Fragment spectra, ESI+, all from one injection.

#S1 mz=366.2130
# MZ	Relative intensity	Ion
93.0458	0.06	C5H5N2+
95.0621	0.05	C5H7N2+
110.0718	1.00	C5H8N3+
111.0735	0.08
116.0706	0.05	C5H10NO2+
118.0872	0.11	C5H12NO2+
138.0680	0.08
156.0747	0.12
164.0305	0.06
166.0619	0.49	C7H8N3O2+
178.1351	0.33	C10H16N3+
179.1410	0.05
181.0972	0.09	C9H13N2O2+
190.1340	0.18	C11H16N3+
195.1135	0.16	C10H15N2O2+
223.1548	0.22	C11H19N4O+
227.0383	0.05
234.1239	0.28	C12H16N3O2+
235.1198	0.32	C11H15N4O2+
238.0804	0.08	C10H12N3O4+
251.1486	0.43	C12H19N4O2+
254.1593	0.21	C11H20N5O2+
Identity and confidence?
Ion C17H28N5O4+, likely [M+H]+ of C17H27N5O4; structure open. Eluted at 0.3 min.
Possible structures for C17H27N5O4 [M+H]+ (probability): CC(C)CC(N)C(=O)NC(Cc1cnc[nH]1)C(=O)N1CCCC1C(=O)O, p=0.47 | CCC(C)C(N)C(=O)NC(Cc1cnc[nH]1)C(=O)N1CCCC1C(=O)O, p=0.11 | other, p=0.42

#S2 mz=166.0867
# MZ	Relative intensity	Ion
77.0412	0.04
91.0551	0.11	C7H7+ benzyl/tropylium
93.0723	0.06
95.0501	0.02
102.0465	0.03
103.0555	0.89	C8H7+ (CH5NO2 lost)
104.0589	0.13
118.0659	0.06
119.0705	0.03
120.0819	1.00	C8H10N+ phenylalanine immonium
121.0842	0.12
What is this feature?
C9H11NO2, seen as [M+H]+. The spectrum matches Phenylalanine, NC(Cc1ccccc1)C(=O)O (MSI level 2). (Organic acids and derivatives / Carboxylic acids and derivatives). Eluted at 0.3 min.

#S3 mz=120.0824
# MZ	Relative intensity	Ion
47.9791	0.04
57.0546	0.05
69.0250	0.04
70.9925	0.04
77.0426	0.09
78.0450	0.10
84.9360	0.04
85.8894	0.04
91.0560	0.36	C7H7+ (CH3N lost)
92.0641	0.04
93.0602	0.07
94.0767	0.03
94.8708	0.04
102.0481	0.11
103.0554	1.00	C8H7+ (NH3 lost)
103.9641	0.04
104.0595	0.20
105.0431	0.03
105.0574	0.12
118.0666	0.17
118.0934	0.04
120.0818	0.18	C8H10N+ precursor
Which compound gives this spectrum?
The ion is C8H10N+. Eluted at 0.4 min.

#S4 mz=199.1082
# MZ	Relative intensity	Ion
65.0108	0.15
84.0661	0.14
93.0455	0.21	C5H5N2+
95.0723	0.16
97.0752	0.13	C5H9N2+
98.0590	0.13	C5H8NO+
107.0657	0.12
109.0732	0.12
110.0718	1.00
111.0743	0.13
114.0422	0.14
114.0650	0.13
116.0522	0.13
125.0717	0.36	C6H9N2O+ (C3H6O2 lost)
126.0942	0.15
136.0955	0.12
143.1059	0.12	C8H15O2+ (CN2O lost)
151.0854	0.13	C8H11N2O+ (CH4O2 lost)
153.0708	0.18
153.1023	0.94	C8H13N2O+ (CH2O2 lost)
164.1296	0.15
181.0989	0.16	C9H13N2O2+ (H2O lost)
Which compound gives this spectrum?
Ion C9H15N2O3+, likely [M+H]+ of C9H14N2O3; structure open. Eluted at 0.5 min.

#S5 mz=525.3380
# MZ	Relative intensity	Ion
98.0605	0.07	C5H8NO+
110.0737	0.05
126.0552	0.07	C6H8NO2+
130.0871	0.06	C6H12NO2+
147.1133	0.16	C6H15N2O2+
157.1343	0.13	C8H17N2O+
185.1302	0.06	C9H17N2O2+
185.1654	0.06	C10H21N2O+
188.0644	0.06
195.1119	0.12
213.1249	0.05	C10H17N2O3+
222.0413	0.09
226.1538	0.13
244.1650	0.82	C11H22N3O3+
244.2079	0.05	C17H26N+
245.1687	0.11
254.1496	0.05
281.1459	0.07	C9H21N4O6+
314.1079	0.07	C11H16N5O6+
341.2180	1.00
342.2197	0.21
525.3315	0.11
What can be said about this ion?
Ion C25H45N6O6+, likely [M+H]+ of C25H44N6O6; structure open. Class: Polypeptides. Eluted at 0.5 min.
Possible structures for C25H44N6O6 [M+H]+ (probability): CCC(C)C(NC(=O)C(C)N)C(=O)N1CCCC1C(=O)N1CCCC1C(=O)NC(CCCCN)C(=O)O (in silico), p=0.15 | CC(C)CC(NC(=O)C(C)N)C(=O)N1CCCC1C(=O)N1CCCC1C(=O)NC(CCCCN)C(=O)O (in silico), p=0.09 | other, p=0.76

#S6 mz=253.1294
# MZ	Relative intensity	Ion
86.0977	0.07	C5H12N+
91.0550	0.07	C7H7+
93.0465	0.13	C5H5N2+
95.0620	0.08	C5H7N2+
98.0607	0.09	C5H8NO+
103.0556	0.09	C8H7+
110.0721	1.00	C5H8N3+
111.0813	0.13	C7H11O+
120.0816	0.45	C8H10N+
122.0948	0.07
125.0714	0.14	C6H9N2O+
163.1221	0.08	C10H15N2+ (CH2N2O3 lost)
167.1184	0.37	C9H15N2O+ (C2H2N2O2 lost)
178.1347	0.19	C10H16N3+ (CHNO3 lost)
190.1384	0.06
194.1284	0.11	C10H16N3O+ (CHNO2 lost)
195.1130	0.85	C10H15N2O2+ (CH2N2O lost)
196.1168	0.19
209.1303	0.10
233.1420	0.11
235.1168	0.07
251.1463	0.18
Annotation?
Ion C11H17N4O3+, likely [M+H]+ of C11H16N4O3; structure open. Class: Carboxylic acids and derivatives. Eluted at 0.6 min.

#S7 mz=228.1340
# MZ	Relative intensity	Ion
84.0469	0.09
85.0405	0.24	C3H5N2O+
86.0982	0.40	C5H12N+
96.0827	0.20	C6H10N+
99.0562	0.10	C4H7N2O+
103.0525	0.12
110.0716	0.12	C5H8N3+
113.0356	0.24	C4H5N2O2+
113.1077	0.76	C6H13N2+
114.1120	0.07
116.0715	0.10	C5H10NO2+
120.0810	0.09	C8H10N+
125.0721	0.40	C6H9N2O+
141.1026	1.00	C7H13N2O+ (C3H5NO2 lost)
142.1073	0.08
153.1041	0.09	C8H13N2O+ (C2H5NO2 lost)
169.0994	0.23	C8H13N2O2+ (C2H5NO lost)
181.0974	0.64	C9H13N2O2+ (CH5NO lost)
182.0960	0.16
183.1131	0.08	C9H15N2O2+ (CH3NO lost)
209.1346	0.08
211.1062	0.13	C10H15N2O3+ (NH3 lost)
Identity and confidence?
Ion C10H18N3O3+, likely [M+H]+ of C10H17N3O3; structure open. Eluted at 0.6 min.
Possible structures for C10H17N3O3 [M+H]+ (probability): CC(C)CC1NC(=O)C(CC(N)=O)NC1=O, p=0.13 | Cordycedipeptide A, CCC(C)C1NC(=O)C(CC(N)=O)NC1=O, p=0.13 | other, p=0.74

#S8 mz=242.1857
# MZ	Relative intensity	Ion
84.0835	0.14
85.0420	0.24
86.0980	0.19	C5H12N+
95.0574	0.08
96.0829	0.12	C6H10N+
98.0480	0.12
110.0720	0.09	C5H8N3+
112.0772	0.21	C6H10NO+
113.0342	0.23	C4H5N2O2+
113.1078	0.49	C6H13N2+
114.0418	0.09
141.1028	0.82	C7H13N2O+
142.1058	0.11
152.1441	0.50	C10H18N+ (C2H6N2O2 lost)
169.0961	0.09	C8H13N2O2+ (C4H11N lost)
170.1027	0.22
180.1397	0.15	C11H18NO+ (CH6N2O lost)
181.1447	0.09
197.1637	1.00	C11H21N2O+ (CH3NO lost)
198.1695	0.13
225.1600	0.67	C12H21N2O2+ (NH3 lost)
242.1875	0.12	C12H24N3O2+ precursor
Identity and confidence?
Ion C12H24N3O2+, likely [M+H]+ of C12H23N3O2; structure open. Class: Carboxylic acids and derivatives. Eluted at 0.7 min.
Possible structures for C12H23N3O2 [M+H]+ (probability): 3-(4-aminobutyl)-6-(2-methylpropyl)piperazine-2,5-dione, CC(C)CC1NC(=O)C(CCCCN)NC1=O, p=0.27 | 3-(4-aminobutyl)-6-[(2S)-butan-2-yl]piperazine-2,5-dione, CCC(C)C1NC(=O)C(CCCCN)NC1=O (in silico), p=0.08 | other, p=0.65

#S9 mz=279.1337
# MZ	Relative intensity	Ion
84.0826	0.04
91.0557	0.29	C7H7+
92.0579	0.06
93.0518	0.04
114.0571	0.04
116.0708	0.28	C5H10NO2+
117.0674	0.06	C4H9N2O2+
119.0507	0.28	C8H7O+
120.0810	0.08	C8H10N+
133.0539	0.03
136.0768	1.00	C8H10NO+
137.0778	0.07
141.1062	0.04
147.0439	0.06	C9H7O2+
158.9253	0.04
175.0869	0.04
179.0787	0.05
201.0435	0.06
212.1106	0.03
219.0550	0.04
220.0614	0.05	C11H10NO4+ (C3H9N lost)
234.1091	0.07
Identity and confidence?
tyrosyl-proline, NC(Cc1ccc(O)cc1)C(=O)N1CCCC1C(=O)O or a close isomer (C14H18N2O4, [M+H]+). Class: Carboxylic acids and derivatives. Eluted at 0.8 min.
Possible structures for C14H18N2O4 [M+H]+ (probability): tyrosyl-proline, NC(Cc1ccc(O)cc1)C(=O)N1CCCC1C(=O)O, p=0.90 | other, p=0.10

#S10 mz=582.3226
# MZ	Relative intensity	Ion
84.0819	0.08	C5H10N+
129.1030	1.00	C6H13N2O+
130.1049	0.09
142.0468	0.05
169.1306	0.05
212.1043	0.06	C9H14N3O3+
215.1388	0.50	C10H19N2O3+
216.1414	0.09
225.1236	0.05	C11H17N2O3+
240.0986	0.11
240.1341	0.26	C11H18N3O3+
254.1500	0.06	C12H20N3O3+
343.2334	0.10
350.1816	0.06
351.1668	0.13
352.1456	0.10	C11H22N5O8+
354.2016	0.06
368.1914	0.09
465.2440	0.09	C21H33N6O6+
558.0129	0.06
565.3052	0.07	C26H41N6O8+ (NH3 lost)
582.3219	0.56	C26H44N7O8+ precursor
Identity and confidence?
Ion C26H44N7O8+, likely [M+H]+ of C26H43N7O8; structure open. Class: Polypeptides. Eluted at 0.8 min.

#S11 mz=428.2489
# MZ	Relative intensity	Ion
86.1009	0.12
130.0503	0.26	C5H8NO3+
144.0839	0.11
146.0597	0.27	C9H8NO+
147.0775	0.58	C5H11N2O3+
148.0793	0.07
157.0912	0.04
157.1328	0.16
183.1108	0.07	C4H15N4O4+
183.1483	0.07
188.0716	0.47	C11H10NO2+
205.0960	0.12
209.0905	0.05
211.1041	0.05	C5H15N4O5+
215.1403	0.06	C10H19N2O3+
226.1230	0.04	C15H16NO+
227.0764	0.05	C8H11N4O4+
227.1026	0.16	C10H15N2O4+
228.1026	0.04	C14H14NO2+
229.1139	0.09	C5H17N4O6+
244.1293	1.00	C10H18N3O4+
245.1342	0.12
Best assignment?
Ion C19H34N5O6+, likely [M+H]+ of C19H33N5O6; structure open. Class: Polypeptides. Eluted at 0.8 min.
Possible structures for C19H33N5O6 [M+H]+ (probability): CC(C)CC(NC(=O)C(C)N)C(=O)N1CCCC1C(=O)NC(CCC(N)=O)C(=O)O (in silico), p=0.13 | CCC(C)C(NC(=O)C(C)N)C(=O)N1CCCC1C(=O)NC(CCC(N)=O)C(=O)O (in silico), p=0.08 | other, p=0.79

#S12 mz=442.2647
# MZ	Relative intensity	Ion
86.0971	0.14	C5H12N+
115.0869	0.04	C5H11N2O+
116.0716	0.04	C5H10NO2+
129.0737	0.06
130.0499	0.14	C5H8NO3+
133.0604	0.14	C4H9N2O3+
147.0779	0.25	C5H11N2O3+
148.0810	0.04
169.1367	0.06
173.1287	0.26	C8H17N2O2+
183.1517	0.06	C10H19N2O+
185.1639	0.23
187.1436	0.05	C9H19N2O2+
188.0707	0.13	C11H10NO2+
197.1289	0.04	C10H17N2O2+
213.0873	0.27	C9H13N2O4+
214.0876	0.05	C13H12NO2+
227.1025	0.08	C10H15N2O4+
230.1138	1.00	C9H16N3O4+
231.1140	0.13	C13H15N2O2+
244.1288	0.63
245.1281	0.05	C9H17N4O4+
Identity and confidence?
Ion C20H36N5O6+, likely [M+H]+ of C20H35N5O6; structure open. Eluted at 0.9 min.
Possible structures for C20H35N5O6 [M+H]+ (probability): CCC(C)C(N)C(=O)NC(C(=O)N1CCCC1C(=O)NC(CC(N)=O)C(=O)O)C(C)C (in silico), p=0.08 | CC(C)CC(N)C(=O)NC(C(=O)N1CCCC1C(=O)NC(CC(N)=O)C(=O)O)C(C)C (in silico), p=0.04 | other, p=0.88

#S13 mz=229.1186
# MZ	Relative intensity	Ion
80.9962	0.07	C4HO2+
84.0461	1.00	C4H6NO+
84.0843	0.10
85.0414	0.08	C3H5N2O+
86.0442	0.08
86.0989	0.44
105.9967	0.07
110.0993	0.12
113.0353	0.13	C4H5N2O2+
113.0587	0.07	C6H9O2+
113.1087	0.43	C6H13N2+
114.1094	0.16
116.0717	0.78	C5H10NO2+
118.0863	0.41	C5H12NO2+
138.0919	0.28	C8H12NO+ (C2H5NO3 lost)
139.0988	0.07
141.1023	0.65	C7H13N2O+ (C3H4O3 lost)
155.1231	0.07
183.1106	0.33
184.1169	0.11
185.1151	0.08
201.8671	0.08
Which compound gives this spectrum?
The ion is C10H17N2O4+. Class: Carboxylic acids and derivatives. Eluted at 1.0 min.
Possible structures for C10H16N2O4 [M+H]+ (probability): 3-(3,6-dioxo-5-propan-2-ylpiperazin-2-yl)propanoic acid, CC(C)C1NC(=O)C(CCC(=O)O)NC1=O, p=0.19 | Pyroglutamylvaline, CC(C)C(NC(=O)C1CCC(=O)N1)C(=O)O, p=0.13 | other, p=0.68

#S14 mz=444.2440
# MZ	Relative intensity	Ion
86.0982	0.06	C5H12N+
101.0714	0.03
115.0871	0.02
130.0507	0.15	C5H8NO3+
131.0537	0.02
146.0603	0.03
147.0764	0.55	C5H11N2O3+
148.0769	0.04
173.1284	0.26	C8H17N2O2+
174.1316	0.05
188.0707	0.06	C11H10NO2+
198.1231	0.03
201.1215	0.05
213.0878	0.02
227.1021	0.17
230.1113	0.07
231.1159	0.03
244.1286	1.00
245.1320	0.13
263.1056	0.03
What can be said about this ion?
Ion C19H34N5O7+, likely [M+H]+ of C19H33N5O7; structure open. Eluted at 1.0 min.
Possible structures for C19H33N5O7 [M+H]+ (probability): CCC(C)C(NC(=O)C(N)CO)C(=O)N1CCCC1C(=O)NC(CCC(N)=O)C(=O)O (in silico), p=0.13 | CC(C)CC(NC(=O)C(N)CO)C(=O)N1CCCC1C(=O)NC(CCC(N)=O)C(=O)O (in silico), p=0.06 | other, p=0.81

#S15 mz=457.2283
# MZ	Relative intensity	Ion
84.0475	0.12
110.0712	0.08	C5H8N3+
116.0725	0.08	C5H10NO2+
118.0868	0.30	C5H12NO2+
141.1043	0.09	C7H13N2O+
147.0753	0.09	C5H11N2O3+
155.0916	0.07	C6H11N4O+
155.1205	0.10
169.1027	0.06	C13H13+
183.1126	1.00	C9H15N2O2+
184.1172	0.13
211.1072	0.31	C10H15N2O3+
229.1181	0.46	C10H17N2O4+
229.1510	0.20
230.1221	0.12
231.1719	0.08	C11H23N2O3+
244.1300	0.10	C10H18N3O4+
266.1244	0.06	C10H20NO7+
305.1364	0.07
323.1466	0.12
436.2303	0.07
437.2316	0.08
Which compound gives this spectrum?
The ion is C20H33N4O8+. Class: Carboxylic acids and derivatives. This ion alone may not settle the call. Eluted at 1.1 min.

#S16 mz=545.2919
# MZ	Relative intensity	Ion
119.0841	0.18
130.0519	0.08	C5H8NO3+
140.0698	0.06
167.0801	0.06
171.1120	0.09
178.0539	0.07
195.0735	0.20	C4H11N4O5+
199.1072	0.10	C9H15N2O3+
202.1172	0.09
213.0876	0.08
214.0849	0.06
215.1388	0.69	C10H19N2O3+
216.1422	0.09
230.1127	0.79
231.1111	0.08
283.1048	1.00
284.1100	0.11
287.1354	0.07
298.1752	0.08
314.1263	0.09	C14H20NO7+
316.1871	0.24
331.1585	0.15	C8H23N6O8+
Which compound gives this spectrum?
Ion C23H41N6O9+, likely [M+H]+ of C23H40N6O9; structure open. Class: Carboxylic acids and derivatives. Eluted at 1.2 min.
Possible structures for C23H40N6O9 [M+H]+ (probability): CC(C)C(NC(=O)C1CCCN1C(=O)C(NC(=O)C(CCC(N)=O)NC(=O)C(N)C(C)O)C(C)O)C(=O)O (in silico), p=0.18 | other, p=0.82

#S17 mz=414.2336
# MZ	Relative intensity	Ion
86.0982	0.06	C5H12N+
101.0709	0.13	C4H9N2O+
115.0903	0.06
116.0692	0.11
130.0509	0.21	C5H8NO3+
140.0663	0.10
143.1186	0.23	C7H15N2O+
147.0768	0.66	C5H11N2O3+
148.0791	0.08
169.1360	0.13	C9H17N2O+
170.1405	0.06
171.0727	0.05
171.1169	0.06	C13H15+
183.1500	0.15	C10H19N2O+
197.1269	0.06
211.1452	0.08	C11H19N2O2+
213.1251	0.13	C10H17N2O3+
214.1308	0.13	C8H16N5O2+
226.1153	0.05	C5H16N5O5+
227.1044	0.23	C10H15N2O4+
244.1293	1.00	C10H18N3O4+
245.1333	0.10
Annotation?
Ion C18H32N5O6+, likely [M+H]+ of C18H31N5O6; structure open. Eluted at 1.3 min.
Possible structures for C18H31N5O6 [M+H]+ (probability): CCC(C)C(NC(=O)CN)C(=O)N1CCCC1C(=O)NC(CCC(N)=O)C(=O)O (in silico), p=0.11 | CC(C)CC(NC(=O)CN)C(=O)N1CCCC1C(=O)NC(CCC(N)=O)C(=O)O (in silico), p=0.10 | other, p=0.79

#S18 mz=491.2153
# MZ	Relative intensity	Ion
101.0245	0.11	C4H5O3+
136.0408	0.07	C7H6NO2+
148.0414	0.05
153.0665	0.06	C7H9N2O2+
154.0483	0.07
155.0524	0.05	C8H11OS+
164.0332	0.10
171.0773	0.19	C7H11N2O3+
172.0822	0.05
181.0612	0.08	C8H9N2O3+
181.0981	0.06	C9H13N2O2+
182.0450	0.64	C8H8NO4+
183.0483	0.16
183.1492	0.09	C10H19N2O+
221.0576	0.10
229.1545	1.00	C11H21N2O3+
230.1561	0.20
246.0425	0.11
263.0683	0.08
268.1301	0.05	C12H18N3O4+
341.1500	0.05
392.1813	0.10	C19H26N3O6+ (CH9NO2S lost)
What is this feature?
Ion C20H35N4O8S+, likely [M+H]+ of C20H34N4O8S; structure open. Eluted at 1.6 min.

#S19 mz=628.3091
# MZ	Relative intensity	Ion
84.0826	0.09	C5H10N+
101.1129	0.07
104.0534	0.22	C4H10NS+
116.0737	0.05
130.0845	0.05
141.0992	0.05
147.1147	0.23	C6H15N2O2+
183.0724	0.07
226.1537	0.36
238.1203	0.14
244.1657	1.00	C11H22N3O3+
245.1658	0.10	C15H21N2O+
283.1076	0.10
286.1224	0.06
314.1156	0.50
315.1199	0.11
315.2007	0.21
316.1122	0.07
385.1548	0.11
386.1487	0.09
626.3652	0.06
628.3129	0.68	C27H46N7O8S+ precursor
Identity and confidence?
Ion C27H46N7O8S+, likely [M+H]+ of C27H45N7O8S; structure open. Class: Polypeptides. Eluted at 1.6 min.
Possible structures for C27H45N7O8S [M+H]+ (probability): CSCCC(NC(=O)C(C)NC(=O)C1CCC(=O)N1)C(=O)NC(C)C(=O)N1CCCC1C(=O)NC(CCCCN)C(=O)O (in silico), p=0.20 | other, p=0.80

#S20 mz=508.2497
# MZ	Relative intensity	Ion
86.0978	0.05	C5H12N+
110.0721	1.00	C5H8N3+
111.0755	0.03
122.0709	0.04
138.0669	0.04
156.0771	0.04	C6H10N3O2+
166.0603	0.04
181.1085	0.05
182.1019	0.03
209.1025	0.13
223.1550	0.05
227.1139	0.52
228.1160	0.06
245.1375	0.04
254.1476	0.07	C7H20N5O5+
256.1319	0.03
265.1197	0.04
391.2078	0.32	C18H27N6O4+
392.2093	0.06
419.2021	0.15	C19H27N6O5+ (C3H7NO2 lost)
490.2388	0.07	C22H32N7O6+ (H2O lost)
508.2500	0.47	C22H34N7O7+ precursor
Identity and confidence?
Ion C22H34N7O7+, likely [M+H]+ of C22H33N7O7; structure open. Class: Polypeptides. Eluted at 2.2 min.
Possible structures for C22H33N7O7 [M+H]+ (probability): CCC(C)C(NC(=O)CNC(=O)C1CCC(=O)N1)C(=O)NC(Cc1cnc[nH]1)C(=O)NC(C)C(=O)O (in silico), p=0.21 | other, p=0.79

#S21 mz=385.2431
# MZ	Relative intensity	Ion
72.0803	0.04	C4H10N+
110.0731	0.06
115.9602	0.04
135.0933	0.05	C8H11N2+
167.0150	0.04
167.0586	0.05
169.1341	0.22	C9H17N2O+
170.1457	0.05
183.1488	1.00	C10H19N2O+
184.1513	0.13
189.1229	0.26	C8H17N2O3+
190.1266	0.07
197.1276	0.10	C10H17N2O2+
211.1432	0.31
212.1489	0.05
229.1548	0.04	C11H21N2O3+
245.1714	0.07
259.1317	0.04
286.1756	0.53	C13H24N3O4+ (C5H9NO lost)
287.1757	0.09
310.2148	0.07	C16H28N3O3+ (C2H5NO2 lost)
385.2484	0.08	C18H33N4O5+ precursor
What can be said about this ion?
Ion C18H33N4O5+, likely [M+H]+ of C18H32N4O5; structure open. Class: Polypeptides. Eluted at 2.5 min.
Possible structures for C18H32N4O5 [M+H]+ (probability): CC(C)CC(NC(=O)C1CCCN1C(=O)C(N)C(C)C)C(=O)NCC(=O)O (in silico), p=0.17 | CCC(C)C(NC(=O)C1CCCN1C(=O)C(N)C(C)C)C(=O)NCC(=O)O (in silico), p=0.05 | other, p=0.78

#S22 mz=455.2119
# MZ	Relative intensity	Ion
51.9792	0.03
77.0838	0.03
86.0516	0.03
86.0940	0.03
122.0621	0.03
129.0659	0.03
129.1015	0.03
136.9549	0.03
167.0807	0.15	C8H11N2O2+
169.1328	0.10	C9H17N2O+
181.0988	0.06	C9H13N2O2+
187.1127	0.03
195.0778	0.10	C9H11N2O3+
195.1122	0.03
209.0925	0.03
213.0834	0.05	C4H13N4O6+
215.1385	1.00	C10H19N2O3+
216.1406	0.21
224.0777	0.03
241.0816	0.05	C10H13N2O5+
292.1237	0.03
293.1368	0.03
Which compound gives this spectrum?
The ion is C20H31N4O8+. Eluted at 2.6 min.
Possible structures for C20H32N4O9 [M+H-H2O]+ (probability): CC(C)C(NC(=O)C1CCCN1C(=O)C(CCC(=O)O)NC(=O)C(N)CCC(=O)O)C(=O)O (in silico), p=0.21 | other, p=0.79

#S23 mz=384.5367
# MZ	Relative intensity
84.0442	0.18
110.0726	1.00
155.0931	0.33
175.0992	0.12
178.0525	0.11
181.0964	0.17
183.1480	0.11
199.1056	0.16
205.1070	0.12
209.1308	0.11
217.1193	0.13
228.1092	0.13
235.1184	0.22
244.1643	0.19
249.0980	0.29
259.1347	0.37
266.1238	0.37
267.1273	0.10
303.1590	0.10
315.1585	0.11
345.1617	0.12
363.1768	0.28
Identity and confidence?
Not annotated. Eluted at 3.1 min.

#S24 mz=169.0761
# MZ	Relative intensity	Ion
47.9516	0.04
55.0088	0.05
60.0401	0.04
84.9580	0.04
91.0555	0.05	C7H7+ (C4H2N2 lost)
94.0690	0.06
110.0961	0.04
111.9792	0.05
115.0548	0.43	C9H7+ (C2H2N2 lost)
116.0566	0.06
123.0900	0.04
124.0180	0.05
126.0206	0.04
129.0625	0.05
130.0218	0.05
135.0356	0.05
140.0030	0.07
142.0651	0.08	C10H8N+ (HCN lost)
142.9895	0.06
165.0055	0.04
167.0638	0.05
169.0762	1.00	C11H9N2+ precursor
Identity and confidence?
Ion C11H9N2+, likely [M+H]+ of C11H8N2; structure open. Eluted at 3.2 min.

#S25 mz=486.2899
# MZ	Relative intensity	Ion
98.0624	0.13
159.0780	0.10	C6H11N2O3+
169.1332	0.29	C9H17N2O+
177.0917	0.10	C11H13O2+
183.1487	1.00	C10H19N2O+
184.1513	0.14
197.1288	0.50	C10H17N2O2+
201.0854	0.10
211.1423	0.28	C6H19N4O4+
212.1469	0.09
244.1274	0.24
268.1648	0.22
272.1578	0.18	C7H22N5O6+
286.1795	0.12	C13H24N3O4+
300.1537	0.10
310.2107	0.21
341.1823	0.15	C15H25N4O5+
367.2336	0.14	C18H31N4O4+
369.2120	0.12	C17H29N4O5+
387.2226	0.45	C17H31N4O6+ (C5H9NO lost)
388.2215	0.18
486.2932	0.12	C22H40N5O7+ precursor
What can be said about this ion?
Ion C22H40N5O7+, likely [M+H]+ of C22H39N5O7; structure open. Class: Polypeptides. Eluted at 3.3 min.

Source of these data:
Acquired on: maxis
Preparation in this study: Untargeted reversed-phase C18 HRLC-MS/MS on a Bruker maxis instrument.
Study design: Untargeted metabolomics of two growth media, cation-adjusted Mueller-Hinton broth and RPMI, each with or without Staphylococcus aureus. The design compares culture against medium-only controls in each medium.
Sample metadata: medium: CA-MHB; run type: medium control
Data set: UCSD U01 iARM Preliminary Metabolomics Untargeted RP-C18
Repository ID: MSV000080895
